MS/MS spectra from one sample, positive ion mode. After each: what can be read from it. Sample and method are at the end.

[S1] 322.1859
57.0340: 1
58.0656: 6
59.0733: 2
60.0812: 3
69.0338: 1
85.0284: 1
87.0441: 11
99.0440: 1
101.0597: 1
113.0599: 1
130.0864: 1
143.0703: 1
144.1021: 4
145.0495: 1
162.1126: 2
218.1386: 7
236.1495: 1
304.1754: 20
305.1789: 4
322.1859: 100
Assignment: Composition C14H28NO7+; not identified further. Estimated probability 0.96. Elutes at 26 s.
Annotated peaks: 57.0340 C3H5O+; 58.0656 C3H8N+; 60.0812 C3H10N+; 69.0338 C4H5O+; 85.0284 C4H5O2+; 87.0441 C4H7O2+; 99.0440 C5H7O2+; 101.0597 C5H9O2+; 113.0599 C6H9O2+; 130.0864 C6H12NO2+; 143.0703 C7H11O3+; 144.1021 C7H14NO2+; 145.0495 C6H9O4+; 162.1126 C7H16NO3+; 218.1386 C10H20NO4+; 236.1495 C10H22NO5+ loss of C4H6O2; 304.1754 C14H26NO6+ loss of H2O; 322.1859 precursor

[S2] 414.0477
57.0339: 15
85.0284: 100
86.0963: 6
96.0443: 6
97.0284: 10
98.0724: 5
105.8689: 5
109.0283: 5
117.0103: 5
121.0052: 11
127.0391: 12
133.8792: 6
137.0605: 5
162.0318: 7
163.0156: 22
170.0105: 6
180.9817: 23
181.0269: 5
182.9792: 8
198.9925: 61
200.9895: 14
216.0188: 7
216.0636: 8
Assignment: Composition C12H23Cl3NO8+; not identified further. Estimated probability 1.00. Elutes at 145 s.
Annotated peaks: 57.0339 C3H5O+; 85.0284 C4H5O2+; 97.0284 C5H5O2+; 109.0283 C6H5O2+; 117.0103 C5H6ClO+; 121.0052 C4H6ClO2+; 127.0391 C6H7O3+; 137.0605 C8H9O2+; 162.0318 C6H9ClNO2+; 163.0156 C6H8ClO3+; 180.9817 C6H7Cl2O2+; 181.0269 C6H10ClO4+; 198.9925 C6H9Cl2O3+; 216.0188 C6H12Cl2NO3+; 216.0636 C6H15ClNO5+

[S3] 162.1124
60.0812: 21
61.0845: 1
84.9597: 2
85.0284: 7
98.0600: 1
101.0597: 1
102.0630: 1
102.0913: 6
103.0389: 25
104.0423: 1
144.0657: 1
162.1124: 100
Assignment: Composition C7H16NO3+; not identified further. Estimated probability 1.00. Elutes at 15 s.
Annotated peaks: 60.0812 C3H10N+; 85.0284 C4H5O2+ loss of C3H11NO; 98.0600 C5H8NO+ loss of C2H8O2; 101.0597 C5H9O2+ loss of C2H7NO; 102.0913 C5H12NO+ loss of C2H4O2; 103.0389 C4H7O3+ loss of C3H9N; 162.1124 precursor

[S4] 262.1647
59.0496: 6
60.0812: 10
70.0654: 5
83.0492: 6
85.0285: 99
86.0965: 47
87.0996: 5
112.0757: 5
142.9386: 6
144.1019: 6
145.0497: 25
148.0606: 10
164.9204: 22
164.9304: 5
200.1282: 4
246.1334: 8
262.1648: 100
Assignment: [M+H]+ of CAR 5:0;O, C12H23NO5 (rule-based lipid annotation). Elutes at 25 s.
Annotated peaks: 59.0496 C3H7O+; 60.0812 C3H10N+; 70.0654 C4H8N+; 83.0492 C5H7O+; 85.0285 C4H5O2+; 86.0965 C5H12N+; 112.0757 C6H10NO+; 144.1019 C7H14NO2+; 145.0497 C6H9O4+; 148.0606 C5H10NO4+; 200.1282 C10H18NO3+ loss of C2H6O2; 246.1334 C11H20NO5+ loss of CH4; 262.1648 precursor

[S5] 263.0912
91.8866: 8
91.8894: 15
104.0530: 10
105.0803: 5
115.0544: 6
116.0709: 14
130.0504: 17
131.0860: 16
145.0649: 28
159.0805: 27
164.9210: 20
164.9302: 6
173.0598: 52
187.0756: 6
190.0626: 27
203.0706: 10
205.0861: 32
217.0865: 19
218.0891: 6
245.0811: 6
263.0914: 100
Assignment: Composition C14H15O5+; not identified further. Estimated probability 1.00. Elutes at 117 s.
Annotated peaks: 115.0544 C9H7+; 131.0860 C10H11+; 145.0649 C10H9O+; 159.0805 C11H11O+; 173.0598 C11H9O2+ loss of C3H6O3; 187.0756 C12H11O2+ loss of C2H4O3; 190.0626 C11H10O3+•; 203.0706 C12H11O3+ loss of C2H4O2; 205.0861 C12H13O3+ loss of C2H2O2; 217.0865 C13H13O3+ loss of CH2O2; 245.0811 C14H13O4+ loss of H2O; 263.0914 precursor

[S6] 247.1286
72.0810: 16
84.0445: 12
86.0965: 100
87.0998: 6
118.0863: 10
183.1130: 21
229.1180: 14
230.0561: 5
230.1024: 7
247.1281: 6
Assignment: Ion C10H19N2O5+, likely [M+H]+ of C10H18N2O5; structure open. Estimated probability 0.96. Elutes at 22 s.
Annotated peaks: 72.0810 C4H10N+; 84.0445 C4H6NO+; 86.0965 C5H12N+; 118.0863 C5H12NO2+; 183.1130 C9H15N2O2+ loss of CH2O2 + H2O; 229.1180 C10H17N2O4+ loss of H2O; 230.1024 C10H16NO5+ loss of NH3; 247.1281 precursor
Candidates for C10H18N2O5 [M+H]+, with the chance of each: Ile-Asp, CCC(C)C(N)C(=O)NC(CC(=O)O)C(=O)O (0.14); Leu-Asp, CC(C)CC(N)C(=O)NC(CC(=O)O)C(=O)O (0.12); Asp-Ile, CCC(C)C(NC(=O)C(N)CC(=O)O)C(=O)O (0.03); none of these (0.71)

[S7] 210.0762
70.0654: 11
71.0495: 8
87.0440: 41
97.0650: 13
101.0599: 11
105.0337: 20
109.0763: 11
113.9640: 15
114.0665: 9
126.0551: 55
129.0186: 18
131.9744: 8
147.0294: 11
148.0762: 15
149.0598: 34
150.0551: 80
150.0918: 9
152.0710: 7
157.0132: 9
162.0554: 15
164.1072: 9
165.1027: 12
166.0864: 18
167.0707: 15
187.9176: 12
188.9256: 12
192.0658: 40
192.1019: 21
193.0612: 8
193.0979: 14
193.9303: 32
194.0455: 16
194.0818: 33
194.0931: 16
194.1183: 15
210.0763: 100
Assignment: Ion C10H12NO4+, likely [M+H]+ of C10H11NO4; structure open. Estimated probability 0.84. Elutes at 23 s.
Annotated peaks: 70.0654 C4H8N+; 71.0495 C4H7O+; 87.0440 C4H7O2+; 97.0650 C6H9O+; 101.0599 C5H9O2+; 105.0337 C7H5O+; 126.0551 C6H8NO2+ loss of C4H4O2; 129.0186 C5H5O4+ loss of C5H7N; 148.0762 C9H10NO+ loss of CH2O3; 149.0598 C9H9O2+ loss of CH3NO2; 150.0551 C8H8NO2+ loss of C2H4O2; 152.0710 C8H10NO2+ loss of C2H2O2; 162.0554 C9H8NO2+ loss of CH4O2; 166.0864 C9H12NO2+ loss of CO2; 167.0707 C9H11O3+ loss of HNCO; 192.0658 C10H10NO3+ loss of H2O; 194.0455 C9H8NO4+ loss of CH4; 210.0763 precursor

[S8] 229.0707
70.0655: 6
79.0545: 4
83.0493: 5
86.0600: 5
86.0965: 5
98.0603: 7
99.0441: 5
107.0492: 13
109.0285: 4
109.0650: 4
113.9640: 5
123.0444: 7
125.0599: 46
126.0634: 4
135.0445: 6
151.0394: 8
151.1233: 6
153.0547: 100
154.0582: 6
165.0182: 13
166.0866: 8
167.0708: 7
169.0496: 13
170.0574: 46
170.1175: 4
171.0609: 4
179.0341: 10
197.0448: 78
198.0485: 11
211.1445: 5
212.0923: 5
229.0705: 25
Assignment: Ion C10H13O6+, likely [M+H]+ of C10H12O6; structure open. Estimated probability 0.96. Elutes at 28 s.
Annotated peaks: 79.0545 C6H7+; 83.0493 C5H7O+; 99.0441 C5H7O2+; 107.0492 C7H7O+; 109.0285 C6H5O2+; 109.0650 C7H9O+; 123.0444 C7H7O2+; 125.0599 C7H9O2+; 135.0445 C8H7O2+ loss of C2H6O4; 151.0394 C8H7O3+ loss of C2H6O3; 153.0547 C8H9O3+ loss of C2H4O3; 165.0182 C8H5O4+ loss of C2H8O2; 167.0708 C9H11O3+ loss of CH2O3; 169.0496 C8H9O4+ loss of C2H4O2; 170.0574 C8H10O4+•; 179.0341 C9H7O4+ loss of CH6O2; 197.0448 C9H9O5+ loss of CH4O; 229.0705 precursor

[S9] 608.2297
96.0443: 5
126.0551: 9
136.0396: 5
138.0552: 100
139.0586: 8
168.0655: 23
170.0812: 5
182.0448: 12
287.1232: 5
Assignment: Composition C24H38N3O15+; not identified further. Estimated probability 0.97. Elutes at 24 s.
Annotated peaks: 96.0443 C5H6NO+; 126.0551 C6H8NO2+; 136.0396 C7H6NO2+; 138.0552 C7H8NO2+; 168.0655 C8H10NO3+; 170.0812 C8H12NO3+; 182.0448 C8H8NO4+; 287.1232 C12H19N2O6+

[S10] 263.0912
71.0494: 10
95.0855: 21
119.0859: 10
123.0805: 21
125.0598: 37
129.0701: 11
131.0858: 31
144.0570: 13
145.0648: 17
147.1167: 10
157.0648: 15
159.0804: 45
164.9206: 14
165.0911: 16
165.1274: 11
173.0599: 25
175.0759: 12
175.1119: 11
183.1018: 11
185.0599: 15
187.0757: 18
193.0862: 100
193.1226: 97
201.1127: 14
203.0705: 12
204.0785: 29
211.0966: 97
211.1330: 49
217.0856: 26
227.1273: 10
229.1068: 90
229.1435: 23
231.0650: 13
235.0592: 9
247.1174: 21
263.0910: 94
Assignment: Composition C14H15O5+; not identified further. Estimated probability 0.92. Elutes at 154 s.
Annotated peaks: 71.0494 C4H7O+; 95.0855 C7H11+; 119.0859 C9H11+; 123.0805 C8H11O+; 125.0598 C7H9O2+; 129.0701 C10H9+; 131.0858 C10H11+; 144.0570 C10H8O+•; 145.0648 C10H9O+; 147.1167 C11H15+; 157.0648 C11H9O+; 159.0804 C11H11O+; 165.0911 C10H13O2+ loss of C4H2O3; 173.0599 C11H9O2+ loss of C3H6O3; 175.0759 C11H11O2+ loss of C3H4O3; 175.1119 C12H15O+ loss of C2O4; 185.0599 C12H9O2+ loss of C2H6O3; 187.0757 C12H11O2+ loss of C2H4O3; 193.0862 C11H13O3+ loss of C3H2O2; 203.0705 C12H11O3+ loss of C2H4O2; 204.0785 C12H12O3+•; 217.0856 C13H13O3+ loss of CH2O2; 231.0650 C13H11O4+ loss of CH4O; 263.0910 precursor

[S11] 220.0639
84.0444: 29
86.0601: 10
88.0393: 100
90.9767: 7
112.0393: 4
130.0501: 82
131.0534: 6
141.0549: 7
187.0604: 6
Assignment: Ion C8H14NO4S+, likely [M+H]+ of C8H13NO4S; structure open. Estimated probability 0.94. Elutes at 26 s.
Annotated peaks: 84.0444 C4H6NO+; 86.0601 C4H8NO+; 88.0393 C3H6NO2+; 112.0393 C5H6NO2+; 130.0501 C5H8NO3+ loss of C3H6OS; 141.0549 C7H9O3+ loss of CH5NOS
Candidates for C8H13NO4S [M+H]+, with the chance of each: N-acetyl-S-(1Z)-propenyl-cysteine-sulfoxide, CC=CS(=O)CC(NC(C)=O)C(=O)O (0.13); none of these (0.87)

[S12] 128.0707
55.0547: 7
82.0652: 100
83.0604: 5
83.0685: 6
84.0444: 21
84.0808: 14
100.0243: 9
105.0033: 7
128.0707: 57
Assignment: Composition C6H10NO2+; not identified further. Estimated probability 1.00. Elutes at 16 s.
Annotated peaks: 55.0547 C4H7+ loss of C2H3NO2; 82.0652 C5H8N+ loss of CH2O2; 84.0444 C4H6NO+ loss of C2H4O; 84.0808 C5H10N+ loss of CO2; 128.0707 precursor

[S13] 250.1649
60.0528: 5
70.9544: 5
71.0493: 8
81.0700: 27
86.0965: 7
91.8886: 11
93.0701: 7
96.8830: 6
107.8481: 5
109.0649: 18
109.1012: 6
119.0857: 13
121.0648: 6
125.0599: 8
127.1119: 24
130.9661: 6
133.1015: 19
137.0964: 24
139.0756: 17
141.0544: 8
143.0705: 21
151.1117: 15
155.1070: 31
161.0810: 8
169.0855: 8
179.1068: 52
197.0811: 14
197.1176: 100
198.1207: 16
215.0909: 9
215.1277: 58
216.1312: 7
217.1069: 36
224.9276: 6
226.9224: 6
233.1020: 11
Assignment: Ion C11H24NO5+, likely [M+NH4]+ of C11H20O5; structure open. Estimated probability 0.95. Elutes at 130 s.
Annotated peaks: 71.0493 C4H7O+; 81.0700 C6H9+; 93.0701 C7H9+; 109.0649 C7H9O+; 109.1012 C8H13+; 119.0857 C9H11+; 121.0648 C8H9O+; 125.0599 C7H9O2+; 127.1119 C8H15O+; 133.1015 C10H13+; 137.0964 C9H13O+; 139.0756 C8H11O2+; 151.1117 C10H15O+ loss of CH9NO4; 155.1070 C9H15O2+ loss of C2H9NO3; 161.0810 C7H13O4+ loss of C4H11NO; 169.0855 C9H13O3+ loss of C2H11NO2; 179.1068 C11H15O2+ loss of H9NO3; 197.1176 C11H17O3+ loss of 2 H2O + NH3; 215.1277 C11H19O4+ loss of H2O + NH3

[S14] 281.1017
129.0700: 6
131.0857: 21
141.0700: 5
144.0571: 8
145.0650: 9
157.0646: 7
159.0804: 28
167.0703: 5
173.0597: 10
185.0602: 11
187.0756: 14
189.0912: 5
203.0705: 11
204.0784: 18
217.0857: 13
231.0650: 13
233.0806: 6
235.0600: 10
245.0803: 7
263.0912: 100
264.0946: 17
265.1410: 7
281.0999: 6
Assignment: Ion C14H17O6+, likely [M+H]+ of C14H16O6; structure open. Estimated probability 0.94. Elutes at 154 s.
Annotated peaks: 129.0700 C10H9+; 131.0857 C10H11+; 141.0700 C11H9+; 145.0650 C10H9O+; 157.0646 C11H9O+; 159.0804 C11H11O+; 167.0703 C9H11O3+; 173.0597 C11H9O2+; 185.0602 C12H9O2+ loss of C2H8O4; 187.0756 C12H11O2+ loss of C2H6O4; 189.0912 C12H13O2+ loss of C2H4O4; 203.0705 C12H11O3+ loss of C2H6O3; 204.0784 C12H12O3+•; 217.0857 C13H13O3+ loss of CH2O2 + H2O; 231.0650 C13H11O4+ loss of CH6O2; 233.0806 C13H13O4+ loss of CH4O2; 235.0600 C12H11O5+ loss of C2H6O; 245.0803 C14H13O4+ loss of 2 H2O; 263.0912 C14H15O5+ loss of H2O; 281.0999 precursor

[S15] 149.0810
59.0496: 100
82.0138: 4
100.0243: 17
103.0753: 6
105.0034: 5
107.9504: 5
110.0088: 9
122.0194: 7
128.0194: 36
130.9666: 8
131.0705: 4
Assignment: Ion C6H13O4+, likely [M+H]+ of C6H12O4; structure open. Estimated probability 0.95. Elutes at 46 s.
Annotated peaks: 59.0496 C3H7O+ loss of C3H6O3; 103.0753 C5H11O2+ loss of CH2O2; 131.0705 C6H11O3+ loss of H2O

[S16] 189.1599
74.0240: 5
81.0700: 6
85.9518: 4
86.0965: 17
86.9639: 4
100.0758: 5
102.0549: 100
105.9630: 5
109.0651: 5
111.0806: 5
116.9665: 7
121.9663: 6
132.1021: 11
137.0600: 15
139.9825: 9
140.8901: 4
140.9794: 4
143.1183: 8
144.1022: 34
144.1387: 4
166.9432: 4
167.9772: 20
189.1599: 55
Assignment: Composition C9H21N2O2+; not identified further. Estimated probability 0.99. Elutes at 42 s.
Annotated peaks: 74.0240 C2H4NO2+; 81.0700 C6H9+; 86.0965 C5H12N+; 100.0758 C5H10NO+ loss of C4H11NO; 102.0549 C4H8NO2+ loss of C5H13N; 111.0806 C7H11O+ loss of C2H10N2O; 132.1021 C6H14NO2+ loss of C3H7N; 143.1183 C7H15N2O+ loss of C2H6O; 144.1022 C7H14NO2+ loss of C2H7N; 144.1387 C8H18NO+ loss of CH3NO; 189.1599 precursor

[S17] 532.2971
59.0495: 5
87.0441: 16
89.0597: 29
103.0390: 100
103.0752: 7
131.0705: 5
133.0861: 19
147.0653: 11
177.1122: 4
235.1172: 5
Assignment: Ion C22H46NO13+, likely [M+NH4]+ of C22H42O13; structure open. Estimated probability 0.98. Elutes at 160 s.
Annotated peaks: 59.0495 C3H7O+; 87.0441 C4H7O2+; 89.0597 C4H9O2+; 103.0390 C4H7O3+; 103.0752 C5H11O2+; 131.0705 C6H11O3+; 133.0861 C6H13O3+; 147.0653 C6H11O4+; 177.1122 C8H17O4+; 235.1172 C10H19O6+
Candidates for C22H42O13 [M+NH4]+, with the chance of each: COC(=O)CCOCCOCCOCCOCCOCCOCCOCCOCCOCC(=O)O (0.26); O=CCOCCOCCOCCOCCOCCOCCOCCOCCOCCOCC(=O)O (0.14); CC(=O)OCCOCCOCCOCCOCCOCCOCCOCCOCCOCC(=O)O (0.09); none of these (0.51)

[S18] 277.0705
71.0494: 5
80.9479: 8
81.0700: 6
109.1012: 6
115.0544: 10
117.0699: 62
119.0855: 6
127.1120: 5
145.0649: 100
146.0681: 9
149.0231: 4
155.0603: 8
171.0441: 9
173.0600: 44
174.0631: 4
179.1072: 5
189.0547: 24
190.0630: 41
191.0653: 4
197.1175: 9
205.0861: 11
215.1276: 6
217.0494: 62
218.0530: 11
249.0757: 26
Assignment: Ion C14H13O6+, likely [M+H]+ of C14H12O6; structure open. Estimated probability 0.92. Elutes at 172 s.
Annotated peaks: 71.0494 C4H7O+; 81.0700 C6H9+; 115.0544 C9H7+; 117.0699 C9H9+; 145.0649 C10H9O+; 149.0231 C8H5O3+; 171.0441 C11H7O2+; 173.0600 C11H9O2+; 189.0547 C11H9O3+ loss of C3H4O3; 190.0630 C11H10O3+•; 205.0861 C12H13O3+ loss of C2O3; 217.0494 C12H9O4+ loss of C2H4O2; 249.0757 C13H13O5+ loss of CO

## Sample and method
Species: Homo sapiens
Acquired on: Q Exactive
Run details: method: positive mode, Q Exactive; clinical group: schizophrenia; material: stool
Title: Schizophrenia and aging study
MassIVE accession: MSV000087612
